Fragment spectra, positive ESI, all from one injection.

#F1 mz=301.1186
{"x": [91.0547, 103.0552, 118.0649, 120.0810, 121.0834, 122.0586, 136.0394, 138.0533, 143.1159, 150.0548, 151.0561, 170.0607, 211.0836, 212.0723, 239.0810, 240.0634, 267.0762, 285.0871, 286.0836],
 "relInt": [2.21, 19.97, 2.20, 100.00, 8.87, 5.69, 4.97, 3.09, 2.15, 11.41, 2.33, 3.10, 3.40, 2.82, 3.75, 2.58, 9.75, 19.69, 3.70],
 "ann": ["", "C8H7+ (loss of C8H10N2O4)", "", "C8H10N+ (loss of C8H7NO4)", "", "C7H8NO+ (loss of C9H9NO3)", "C7H6NO2+ (loss of C9H11NO2)", "", "", "C8H8NO2+ (loss of C8H9NO2)", "", "", "", "", "", "", "C15H11N2O3+ (loss of CH6O)", "C15H13N2O4+ (loss of CH4)", ""]}
-> C16H17N2O4+; most likely C16H16N2O4 as [M+H]+. No structure assigned. Likely class: Carboxylic acids and derivatives. tR 217 s.
Ranked candidates for C16H16N2O4 [M+H]+: NC(Cc1ccccc1)C(=O)Nc1ccc(O)c(C(=O)O)c1 (in silico) (0.11); none of these (0.89)

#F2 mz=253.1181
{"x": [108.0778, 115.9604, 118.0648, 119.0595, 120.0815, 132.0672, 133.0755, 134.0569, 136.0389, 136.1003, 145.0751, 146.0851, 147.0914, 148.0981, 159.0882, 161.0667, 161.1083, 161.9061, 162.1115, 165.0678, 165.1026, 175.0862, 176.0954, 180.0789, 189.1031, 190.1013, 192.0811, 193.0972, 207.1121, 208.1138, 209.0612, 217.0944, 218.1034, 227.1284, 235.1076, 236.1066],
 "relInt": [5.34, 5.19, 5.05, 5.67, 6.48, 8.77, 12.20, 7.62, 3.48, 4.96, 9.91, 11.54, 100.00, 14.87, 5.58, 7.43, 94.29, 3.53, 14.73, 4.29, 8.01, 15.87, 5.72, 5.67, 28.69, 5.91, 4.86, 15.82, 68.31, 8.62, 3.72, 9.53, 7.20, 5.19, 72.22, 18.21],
 "ann": ["", "", "C8H8N+ (loss of C4H9NO4)", "C7H7N2+ (loss of C5H10O4)", "C8H10N+ (loss of C4H7NO4)", "", "C8H9N2+ (loss of C4H8O4)", "", "", "", "C9H9N2+ (loss of C3H8O4)", "", "C9H11N2+ (loss of C3H6O4)", "", "", "", "C10H13N2+ (loss of C2H4O4)", "", "", "", "C9H13N2O+ (loss of C3H4O3)", "C10H11N2O+ (loss of C2H6O3)", "", "", "C11H13N2O+ (loss of CH2O2 + H2O)", "", "", "C10H13N2O2+ (loss of C2H4O2)", "C11H15N2O2+ (loss of CH2O2)", "", "", "", "", "", "C12H15N2O3+ (loss of H2O)", ""]}
-> C12H17N2O4+; most likely C12H16N2O4 as [M+H]+. No structure assigned. Likely class: Diazines. tR 221 s.
Ranked candidates for C12H16N2O4 [M+H]+: 3-ethyl-2,5-pyrazinedipropanoic acid, CCc1nc(CCC(=O)O)cnc1CCC(=O)O (0.43); Cc1nc(CCC(=O)O)c(C)nc1CCC(=O)O (0.11); O=C(O)CCCc1cnc(CCCC(=O)O)cn1 (in silico) (0.03); none of these (0.43)

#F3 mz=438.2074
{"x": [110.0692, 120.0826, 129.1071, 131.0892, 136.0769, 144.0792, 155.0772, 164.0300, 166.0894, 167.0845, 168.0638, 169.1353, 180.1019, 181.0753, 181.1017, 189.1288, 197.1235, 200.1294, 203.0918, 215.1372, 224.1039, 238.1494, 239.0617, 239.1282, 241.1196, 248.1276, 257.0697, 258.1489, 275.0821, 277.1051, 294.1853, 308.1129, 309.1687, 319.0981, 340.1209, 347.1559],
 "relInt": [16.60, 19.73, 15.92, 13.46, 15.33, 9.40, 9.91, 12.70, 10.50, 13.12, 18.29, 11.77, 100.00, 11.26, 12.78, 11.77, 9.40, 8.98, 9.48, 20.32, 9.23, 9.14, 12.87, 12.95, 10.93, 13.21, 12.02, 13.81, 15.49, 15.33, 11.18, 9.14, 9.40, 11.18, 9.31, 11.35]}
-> No confident match or formula. tR 222 s.

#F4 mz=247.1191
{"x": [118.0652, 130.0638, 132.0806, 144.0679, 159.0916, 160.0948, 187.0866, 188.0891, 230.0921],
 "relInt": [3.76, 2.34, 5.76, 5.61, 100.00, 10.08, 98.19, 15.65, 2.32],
 "ann": ["C8H8N+ (loss of C4H7N3O2)", "C9H8N+ (loss of C3H7N3O2)", "C9H10N+ (loss of C3H5N3O2)", "", "C10H11N2+ (loss of C2H4N2O2)", "", "C11H11N2O+ (loss of CH4N2O)", "", "C12H12N3O2+ (loss of NH3)"]}
-> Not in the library, but it fragments like a known compound (Nc1nc(O)c(Cc2c[nH]c3ccccc23)o1) offset by +17.0265 = +H3N. Ion formula C12H15N4O2+. Treat the relationship as a lead only. tR 236 s.

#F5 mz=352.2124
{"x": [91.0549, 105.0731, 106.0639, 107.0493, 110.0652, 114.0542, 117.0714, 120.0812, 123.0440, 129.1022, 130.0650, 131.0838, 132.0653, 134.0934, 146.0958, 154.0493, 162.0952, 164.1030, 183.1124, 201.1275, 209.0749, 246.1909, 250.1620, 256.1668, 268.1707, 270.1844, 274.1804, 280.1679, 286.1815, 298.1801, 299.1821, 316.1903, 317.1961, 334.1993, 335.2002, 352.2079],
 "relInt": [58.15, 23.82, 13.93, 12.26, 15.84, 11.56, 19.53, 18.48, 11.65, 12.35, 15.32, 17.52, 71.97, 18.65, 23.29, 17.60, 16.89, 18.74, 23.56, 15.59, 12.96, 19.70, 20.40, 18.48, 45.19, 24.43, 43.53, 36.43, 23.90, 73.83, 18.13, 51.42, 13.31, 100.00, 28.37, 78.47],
 "ann": ["C7H7+", "", "C7H8N+", "C7H7O+", "", "C5H8NO2+", "", "C8H10N+", "C7H7O2+", "", "C9H8N+", "", "C5H10NO3+", "", "C10H12N+", "C7H8NO3+ (loss of C12H22O2)", "", "", "", "C14H17O+ (loss of C5H13NO4)", "", "", "", "", "C18H22NO+ (loss of CH8O4)", "C18H24NO+ (loss of CH6O4)", "C17H24NO2+ (loss of C2H6O3)", "C19H22NO+ (loss of H8O4)", "C18H24NO2+ (loss of CH6O3)", "C19H24NO2+ (loss of 3 H2O)", "", "C19H26NO3+ (loss of 2 H2O)", "", "C19H28NO4+ (loss of H2O)", "", "precursor"]}
-> C19H30NO5+; most likely C19H29NO5 as [M+H]+. No structure assigned. tR 239 s.

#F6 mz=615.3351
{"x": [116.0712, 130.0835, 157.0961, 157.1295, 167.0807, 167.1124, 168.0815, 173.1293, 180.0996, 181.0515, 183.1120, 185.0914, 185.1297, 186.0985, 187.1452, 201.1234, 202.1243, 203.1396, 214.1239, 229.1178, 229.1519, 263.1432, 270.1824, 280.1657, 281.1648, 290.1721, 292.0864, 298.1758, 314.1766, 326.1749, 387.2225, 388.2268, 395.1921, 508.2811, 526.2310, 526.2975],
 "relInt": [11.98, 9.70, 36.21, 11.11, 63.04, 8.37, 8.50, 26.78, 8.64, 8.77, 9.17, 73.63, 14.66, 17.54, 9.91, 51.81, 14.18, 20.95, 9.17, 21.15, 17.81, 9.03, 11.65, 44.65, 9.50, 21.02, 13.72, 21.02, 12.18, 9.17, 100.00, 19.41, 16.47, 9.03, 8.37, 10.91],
 "ann": ["C5H10NO2+", "", "C7H13N2O2+", "", "C8H11N2O2+", "C4H15N4O3+", "", "C8H17N2O2+", "", "", "C9H15N2O2+", "C8H13N2O3+", "", "C6H12N5O2+", "C9H19N2O2+", "C9H17N2O3+", "", "C9H19N2O3+", "C14H16NO+", "", "", "C19H19O+", "", "C14H22N3O3+", "C18H21N2O+", "", "", "C14H24N3O4+", "", "C20H24NO3+", "", "", "", "C22H42N3O10+ (loss of C5H5N3)", "", ""]}
-> C27H47N6O10+; most likely C27H46N6O10 as [M+H]+. No structure assigned. Likely class: Polypeptides. tR 241 s.

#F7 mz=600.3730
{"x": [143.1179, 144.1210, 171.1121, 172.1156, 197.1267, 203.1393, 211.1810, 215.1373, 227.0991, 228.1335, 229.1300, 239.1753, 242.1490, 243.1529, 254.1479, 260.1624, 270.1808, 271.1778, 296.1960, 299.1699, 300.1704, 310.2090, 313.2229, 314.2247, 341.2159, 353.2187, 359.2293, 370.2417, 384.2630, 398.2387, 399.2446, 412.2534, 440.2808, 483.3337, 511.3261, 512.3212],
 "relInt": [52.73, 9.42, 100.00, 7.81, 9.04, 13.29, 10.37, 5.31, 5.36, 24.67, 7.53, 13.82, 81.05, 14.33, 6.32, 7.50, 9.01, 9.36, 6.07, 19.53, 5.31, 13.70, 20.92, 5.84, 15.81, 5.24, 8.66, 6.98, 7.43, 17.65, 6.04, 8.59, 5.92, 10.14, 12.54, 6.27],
 "ann": ["C7H15N2O+", "", "C8H15N2O2+", "", "", "C9H19N2O3+", "C12H23N2O+", "", "C5H15N4O6+", "C10H18N3O3+", "C9H17N4O3+", "C13H23N2O2+", "C11H20N3O3+", "", "", "", "C13H24N3O3+", "", "C15H26N3O3+", "", "", "C11H28N5O5+", "C15H29N4O3+", "", "", "", "", "", "", "C18H32N5O5+", "", "", "C16H38N7O7+ (loss of C11H12O)", "C21H47N4O8+ (loss of C6H3N3)", "", "C23H42N7O6+ (loss of C4H8O2)"]}
-> C27H50N7O8+; most likely C27H49N7O8 as [M+H]+. No structure assigned. tR 245 s.

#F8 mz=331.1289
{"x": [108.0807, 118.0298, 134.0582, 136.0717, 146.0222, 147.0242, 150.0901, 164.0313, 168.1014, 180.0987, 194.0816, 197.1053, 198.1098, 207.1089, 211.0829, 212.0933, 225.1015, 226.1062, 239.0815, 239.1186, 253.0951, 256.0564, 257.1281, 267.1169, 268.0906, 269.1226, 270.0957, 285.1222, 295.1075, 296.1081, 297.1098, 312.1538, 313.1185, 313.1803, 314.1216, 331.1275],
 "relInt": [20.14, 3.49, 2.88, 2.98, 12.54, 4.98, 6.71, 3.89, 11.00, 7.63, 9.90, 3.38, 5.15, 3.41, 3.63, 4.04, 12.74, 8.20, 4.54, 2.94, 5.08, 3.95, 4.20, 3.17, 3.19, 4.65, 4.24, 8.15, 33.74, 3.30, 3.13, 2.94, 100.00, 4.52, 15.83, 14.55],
 "ann": ["C7H10N+", "", "", "", "", "", "C9H12NO+ (loss of C8H7NO4)", "", "C9H14NO2+ (loss of C8H5NO3)", "", "C10H12NO3+ (loss of C7H7NO2)", "", "", "", "", "", "C14H13N2O+ (loss of C3H6O4)", "C11H16NO4+ (loss of C6H3NO)", "C14H11N2O2+ (loss of C3H8O3)", "", "C15H13N2O2+ (loss of C2H6O3)", "", "C15H17N2O2+ (loss of C2H2O3)", "", "", "", "", "C16H17N2O3+ (loss of CH2O2)", "C17H15N2O3+ (loss of 2 H2O)", "", "", "", "C17H17N2O4+ (loss of H2O)", "", "", "precursor"]}
-> C17H19N2O5+; most likely C17H18N2O5 as [M+H]+. No structure assigned. tR 247 s.

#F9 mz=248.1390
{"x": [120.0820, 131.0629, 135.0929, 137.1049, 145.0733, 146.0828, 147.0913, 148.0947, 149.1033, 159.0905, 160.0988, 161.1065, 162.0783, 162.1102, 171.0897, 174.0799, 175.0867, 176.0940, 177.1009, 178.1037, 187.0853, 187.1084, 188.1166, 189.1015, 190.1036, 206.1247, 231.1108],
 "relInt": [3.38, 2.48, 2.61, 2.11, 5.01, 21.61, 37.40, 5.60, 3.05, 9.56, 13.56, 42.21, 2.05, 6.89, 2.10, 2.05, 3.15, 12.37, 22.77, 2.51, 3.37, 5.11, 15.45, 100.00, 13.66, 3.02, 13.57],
 "ann": ["", "", "", "", "", "", "C9H11N2+ (loss of C4H7NO2)", "", "", "C10H11N2+ (loss of C3H7NO2)", "", "C10H13N2+ (loss of C3H5NO2)", "", "", "", "", "", "", "C10H13N2O+ (loss of C3H5NO)", "", "", "", "C11H14N3+ (loss of C2H4O2)", "C11H13N2O+ (loss of C2H5NO)", "", "", "C13H15N2O2+ (loss of NH3)"]}
-> C13H18N3O2+; most likely C13H17N3O2 as [M+H]+. No structure assigned. tR 247 s.

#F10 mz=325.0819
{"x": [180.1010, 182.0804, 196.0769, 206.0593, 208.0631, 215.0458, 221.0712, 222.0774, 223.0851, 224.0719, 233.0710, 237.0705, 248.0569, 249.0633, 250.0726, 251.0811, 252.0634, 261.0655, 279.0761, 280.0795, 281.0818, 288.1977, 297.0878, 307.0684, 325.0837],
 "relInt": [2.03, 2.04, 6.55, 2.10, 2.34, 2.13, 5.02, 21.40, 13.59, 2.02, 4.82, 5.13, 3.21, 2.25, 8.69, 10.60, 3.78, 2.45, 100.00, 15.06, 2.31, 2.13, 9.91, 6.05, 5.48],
 "ann": ["", "", "", "", "", "", "C14H9N2O+ (loss of C3H4O4)", "", "C14H11N2O+ (loss of C3H2O4)", "", "C15H9N2O+ (loss of C2H4O4)", "", "", "", "", "C15H11N2O2+ (loss of C2H2O3)", "", "", "C16H11N2O3+ (loss of CH2O2)", "", "", "", "C16H13N2O4+ (loss of CO)", "C17H11N2O4+ (loss of H2O)", "precursor"]}
-> Ion formula C17H13N2O5+; adduct and structure open. tR 248 s.

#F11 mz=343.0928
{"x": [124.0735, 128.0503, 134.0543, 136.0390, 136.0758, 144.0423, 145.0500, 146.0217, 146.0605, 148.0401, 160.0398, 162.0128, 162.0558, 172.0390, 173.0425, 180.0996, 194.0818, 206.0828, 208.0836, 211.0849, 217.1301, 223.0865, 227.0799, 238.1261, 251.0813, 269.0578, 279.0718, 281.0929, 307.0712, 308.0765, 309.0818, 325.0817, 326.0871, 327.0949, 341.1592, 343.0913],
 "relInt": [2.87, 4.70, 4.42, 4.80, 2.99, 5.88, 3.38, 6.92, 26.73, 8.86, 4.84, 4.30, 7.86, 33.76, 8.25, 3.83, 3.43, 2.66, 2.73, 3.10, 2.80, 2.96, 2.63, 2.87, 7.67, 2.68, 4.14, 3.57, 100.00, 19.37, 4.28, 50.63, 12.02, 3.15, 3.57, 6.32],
 "ann": ["", "C9H6N+", "", "C7H6NO2+", "", "", "", "", "C9H8NO+ (loss of C8H7NO5)", "C8H6NO2+ (loss of C9H9NO4)", "C9H6NO2+ (loss of C8H9NO4)", "", "C9H8NO2+ (loss of C8H7NO4)", "C10H6NO2+ (loss of C7H9NO4)", "", "", "", "", "", "", "", "", "", "", "C15H11N2O2+ (loss of C2H4O4)", "", "", "", "C17H11N2O4+ (loss of 2 H2O)", "", "", "C17H13N2O5+ (loss of H2O)", "", "", "", "precursor"]}
-> C17H15N2O6+; most likely C17H14N2O6 as [M+H]+. No structure assigned. tR 249 s.

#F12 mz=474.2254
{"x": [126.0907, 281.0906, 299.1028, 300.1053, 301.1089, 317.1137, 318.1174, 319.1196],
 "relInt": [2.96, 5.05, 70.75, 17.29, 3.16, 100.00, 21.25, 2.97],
 "ann": ["", "C16H13N2O3+ (loss of C8H19NO4)", "C16H15N2O4+ (loss of C8H17NO3)", "", "", "C16H17N2O5+ (loss of C8H15NO2)", "", ""]}
-> Ion formula C24H32N3O7+; adduct and structure open. tR 252 s.

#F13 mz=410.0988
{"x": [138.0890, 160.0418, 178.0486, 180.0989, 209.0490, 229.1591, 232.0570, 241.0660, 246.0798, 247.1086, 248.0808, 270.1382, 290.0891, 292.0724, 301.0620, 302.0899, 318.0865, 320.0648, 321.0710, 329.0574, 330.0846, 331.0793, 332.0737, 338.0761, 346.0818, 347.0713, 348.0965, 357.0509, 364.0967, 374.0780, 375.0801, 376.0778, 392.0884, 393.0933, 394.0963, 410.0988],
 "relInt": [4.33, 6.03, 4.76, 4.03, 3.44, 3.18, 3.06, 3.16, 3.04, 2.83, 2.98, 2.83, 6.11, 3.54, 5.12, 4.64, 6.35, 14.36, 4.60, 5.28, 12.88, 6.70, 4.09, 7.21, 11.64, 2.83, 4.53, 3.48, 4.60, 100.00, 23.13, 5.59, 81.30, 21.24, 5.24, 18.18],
 "ann": ["", "", "C9H8NO3+", "", "", "", "", "", "", "", "", "", "", "", "", "C18H12N3O2+ (loss of C2H4O5)", "C18H12N3O3+ (loss of C2H4O4)", "C17H10N3O4+ (loss of C3H6O3)", "", "", "C19H12N3O3+ (loss of CH4O4)", "", "C16H14NO7+ (loss of C4H2N2)", "C17H12N3O5+ (loss of C3H4O2)", "C19H12N3O4+ (loss of CH2O2 + H2O)", "", "C19H14N3O4+ (loss of CH2O3)", "", "", "C20H12N3O5+ (loss of 2 H2O)", "", "", "C20H14N3O6+ (loss of H2O)", "", "", "precursor"]}
-> C20H16N3O7+; most likely C20H15N3O7 as [M+H]+. No structure assigned. tR 258 s.

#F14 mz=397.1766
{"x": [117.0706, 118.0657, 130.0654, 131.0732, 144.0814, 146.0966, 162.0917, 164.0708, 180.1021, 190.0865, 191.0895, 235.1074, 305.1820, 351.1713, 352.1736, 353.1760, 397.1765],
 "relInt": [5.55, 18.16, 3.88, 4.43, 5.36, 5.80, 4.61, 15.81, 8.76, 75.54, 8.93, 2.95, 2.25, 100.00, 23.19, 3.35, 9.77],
 "ann": ["C9H9+", "C8H8N+", "C9H8N+", "", "C10H10N+", "C10H12N+", "C10H12NO+", "C9H10NO2+", "", "C11H12NO2+", "", "C12H15N2O3+ (loss of C10H10O2)", "", "C21H23N2O3+ (loss of CH2O2)", "", "", "precursor"]}
-> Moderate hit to Benazeprilat, O=C(O)CN1C(=O)C(NC(CCc2ccccc2)C(=O)O)CCc2ccccc21; C22H24N2O5 as [M+H]+. The formula is firmer than the structure. (Carboxylic acids and derivatives). tR 260 s.

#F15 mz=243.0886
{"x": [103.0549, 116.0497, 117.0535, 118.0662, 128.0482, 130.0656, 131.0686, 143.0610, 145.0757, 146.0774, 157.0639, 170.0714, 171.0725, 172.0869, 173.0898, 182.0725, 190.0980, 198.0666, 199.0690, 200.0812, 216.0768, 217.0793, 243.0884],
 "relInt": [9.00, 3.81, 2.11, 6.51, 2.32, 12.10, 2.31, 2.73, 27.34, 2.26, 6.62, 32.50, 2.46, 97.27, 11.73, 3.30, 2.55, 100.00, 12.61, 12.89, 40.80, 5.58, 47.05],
 "ann": ["C8H7+ (loss of C4H4N4O2)", "", "", "", "", "C9H8N+ (loss of C3H3N3O2)", "", "", "C9H9N2+ (loss of C3H2N2O2)", "", "", "C10H8N3+ (loss of C2H3NO2)", "", "C10H10N3+ (loss of C2HNO2)", "", "", "", "C11H8N3O+ (loss of CH3NO)", "", "C11H10N3O+ (loss of HNCO)", "C11H10N3O2+ (loss of HCN)", "", "precursor"]}
-> lumichrome, C12H10N4O2, [M+H]+, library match (level 2). SMILES Cc1cc2nc3nc(O)nc(O)c3nc2cc1C No standard was run, so an isomer is possible. Class: Organoheterocyclic compounds / Pteridines and derivatives. tR 261 s.

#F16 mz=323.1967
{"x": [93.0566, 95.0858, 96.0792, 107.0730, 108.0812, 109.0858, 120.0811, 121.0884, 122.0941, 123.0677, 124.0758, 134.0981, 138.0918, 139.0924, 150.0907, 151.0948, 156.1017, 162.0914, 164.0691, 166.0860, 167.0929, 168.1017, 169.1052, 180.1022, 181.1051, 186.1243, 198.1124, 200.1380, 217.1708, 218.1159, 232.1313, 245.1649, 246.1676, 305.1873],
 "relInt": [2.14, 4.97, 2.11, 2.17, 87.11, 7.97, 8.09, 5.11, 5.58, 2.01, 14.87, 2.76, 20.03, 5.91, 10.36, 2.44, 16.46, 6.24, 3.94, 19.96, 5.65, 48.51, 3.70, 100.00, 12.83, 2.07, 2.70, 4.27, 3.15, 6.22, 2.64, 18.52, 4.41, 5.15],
 "ann": ["", "C7H11+", "", "", "C7H10N+", "", "C8H10N+", "", "", "", "C7H10NO+ (loss of C10H17NO3)", "", "C8H12NO+ (loss of C9H15NO3)", "", "C9H12NO+ (loss of C8H15NO3)", "", "C8H14NO2+ (loss of C9H13NO2)", "C10H12NO+ (loss of C7H15NO3)", "", "C9H12NO2+ (loss of C8H15NO2)", "", "C9H14NO2+ (loss of C8H13NO2)", "", "C10H14NO2+ (loss of C7H13NO2)", "", "", "", "", "", "C13H16NO2+ (loss of C4H11NO2)", "", "C15H21N2O+ (loss of C2H6O3)", "", "C17H25N2O3+ (loss of H2O)"]}
-> Best ion formula, uncertain: C17H27N2O4+. tR 283 s.

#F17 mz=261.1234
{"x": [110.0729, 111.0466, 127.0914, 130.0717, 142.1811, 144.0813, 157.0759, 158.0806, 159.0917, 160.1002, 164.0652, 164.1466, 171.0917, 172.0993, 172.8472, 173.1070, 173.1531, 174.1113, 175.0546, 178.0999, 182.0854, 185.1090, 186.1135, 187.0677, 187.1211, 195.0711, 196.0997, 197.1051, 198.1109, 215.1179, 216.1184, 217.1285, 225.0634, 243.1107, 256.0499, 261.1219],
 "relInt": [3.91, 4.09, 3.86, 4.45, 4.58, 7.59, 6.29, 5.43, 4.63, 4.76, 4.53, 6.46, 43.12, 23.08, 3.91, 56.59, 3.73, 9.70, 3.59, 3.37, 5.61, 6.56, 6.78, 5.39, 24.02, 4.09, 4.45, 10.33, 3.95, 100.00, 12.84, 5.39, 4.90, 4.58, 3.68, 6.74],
 "ann": ["", "", "", "", "", "C10H10N+ (loss of C4H7NO3)", "C10H9N2+ (loss of C4H8O3)", "C7H12NO3+ (loss of C7H5N)", "C10H11N2+ (loss of C4H6O3)", "", "", "", "C11H11N2+ (loss of C3H6O3)", "", "", "C11H13N2+ (loss of C3H4O3)", "", "", "", "", "", "", "", "", "C12H15N2+ (loss of C2H2O3)", "", "", "", "", "C13H15N2O+ (loss of CH2O2)", "", "", "", "C14H15N2O2+ (loss of H2O)", "", "precursor"]}
-> C14H17N2O3+; most likely C14H16N2O3 as [M+H]+. No structure assigned. Likely class: Benzimidazoles. tR 289 s.
Ranked candidates for C14H16N2O3 [M+H]+: Cc1cc2nc(C3CCC(C(=O)O)O3)[nH]c2cc1C (0.13); Cc1cc(C)c2nc(C3CCC(C(=O)O)O3)[nH]c2c1 (0.04); none of these (0.83)

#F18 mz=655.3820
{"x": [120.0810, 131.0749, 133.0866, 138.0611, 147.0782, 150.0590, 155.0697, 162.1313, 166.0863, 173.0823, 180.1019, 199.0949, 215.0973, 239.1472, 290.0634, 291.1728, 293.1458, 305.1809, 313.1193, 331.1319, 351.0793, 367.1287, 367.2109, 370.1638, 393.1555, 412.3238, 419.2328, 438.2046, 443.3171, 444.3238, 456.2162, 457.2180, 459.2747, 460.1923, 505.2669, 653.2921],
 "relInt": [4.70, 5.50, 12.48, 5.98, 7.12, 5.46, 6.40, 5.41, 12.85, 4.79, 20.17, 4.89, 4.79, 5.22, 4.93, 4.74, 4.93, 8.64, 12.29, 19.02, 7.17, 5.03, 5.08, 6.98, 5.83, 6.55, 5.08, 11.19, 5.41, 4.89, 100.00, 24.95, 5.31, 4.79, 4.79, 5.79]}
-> No annotation. tR 298 s.

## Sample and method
Listed for the study as a whole: Homo sapiens, Rattus norvegicus
Mass spectrometer: maXis
Preparation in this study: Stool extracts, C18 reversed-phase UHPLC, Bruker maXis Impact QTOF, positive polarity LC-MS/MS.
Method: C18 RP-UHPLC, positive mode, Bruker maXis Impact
Material: stool
Data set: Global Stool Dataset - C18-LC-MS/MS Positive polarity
